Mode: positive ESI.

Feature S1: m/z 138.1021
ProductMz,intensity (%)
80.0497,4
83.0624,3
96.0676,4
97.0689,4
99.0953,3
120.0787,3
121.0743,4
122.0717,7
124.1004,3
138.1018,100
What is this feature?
C7H12N3+; most likely C7H11N3 as [M+H]+. No structure assigned. (p = 0.95). Retention 600 s.
Structure candidates for C7H11N3 [M+H]+, most likely first: 0.13 3-(4-methyl-2,3-dihydro-1H-imidazol-2-yl)prop-2-en-1-imine, CC1=CNC(C=CC=N)N1 | 0.06 4,6-dimethyl-3,5-dimethylidene-2H-1,2,4-triazine, C=C1NN=C(C)C(=C)N1C | 0.05 1-methyl-2-prop-1-en-2-ylimidazol-4-amine, C=C(C)c1nc(N)cn1C | 0.76 none of these
Fragment ions: 138.1018 C7H12N3+ precursor | 122.0717 C6H8N3+ (CH4 lost) | 121.0743 C7H9N2+ (NH3 lost) | 80.0497 C5H6N+ (C2H6N2 lost)

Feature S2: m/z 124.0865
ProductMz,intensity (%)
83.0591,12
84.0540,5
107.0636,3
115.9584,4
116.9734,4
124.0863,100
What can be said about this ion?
The ion is C6H10N3+. (p = 1.00). Retention 486 s.
Fragment ions: 124.0863 C6H10N3+ precursor | 84.0540 C3H6N3+ (C3H4 lost) | 83.0591 C4H7N2+ (C2H3N lost)

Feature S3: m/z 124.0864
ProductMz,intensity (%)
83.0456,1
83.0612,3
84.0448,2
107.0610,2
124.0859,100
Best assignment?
The ion is C6H10N3+. (p = 1.00). Retention 592 s.
Fragment ions: 124.0859 C6H10N3+ precursor | 107.0610 C6H7N2+ (NH3 lost) | 83.0612 C4H7N2+ (C2H3N lost)

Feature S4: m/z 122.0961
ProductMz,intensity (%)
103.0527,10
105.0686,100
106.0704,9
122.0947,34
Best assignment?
The ion is C8H12N+. Class: Benzene and substituted derivatives. (p = 1.00). Retention 246 s.
Fragment ions: 122.0947 C8H12N+ precursor | 105.0686 C8H9+ (NH3 lost)

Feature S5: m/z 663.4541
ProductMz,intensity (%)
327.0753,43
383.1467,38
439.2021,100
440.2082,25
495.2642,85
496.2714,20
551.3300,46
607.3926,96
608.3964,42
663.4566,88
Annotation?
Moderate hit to Tris(2,4-di-tert-butylphenyl)phosphate, CC(C)(C)c1ccc(OP(=O)(Oc2ccc(C(C)(C)C)cc2C(C)(C)C)Oc2ccc(C(C)(C)C)cc2C(C)(C)C)c(C(C)(C)C)c1; C42H63O4P as [M+H]+. The formula is firmer than the structure. Retention 574 s.
Fragment ions: 663.4566 C42H64O4P+ precursor | 607.3926 C38H56O4P+ (C4H8 lost) | 551.3300 C34H48O4P+ | 496.2714 C30H41O4P+• | 495.2642 C30H40O4P+ | 439.2021 C26H32O4P+ | 327.0753 C18H16O4P+

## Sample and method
Organism listed for the study: Homo sapiens
Mass spectrometer: maXis
Preparation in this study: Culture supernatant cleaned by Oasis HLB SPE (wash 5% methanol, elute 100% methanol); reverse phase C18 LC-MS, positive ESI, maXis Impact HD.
Run details: extract: SPE, 100% methanol elution; material: culture supernatant; method: C18 reverse phase, positive ESI, maXis Impact HD; setting: aerobic; medium: reinforced clostridial medium; strain: Streptococcus intermedius F0413
Study: HMP cultures full set
Tags: bacteria, cultures, gut
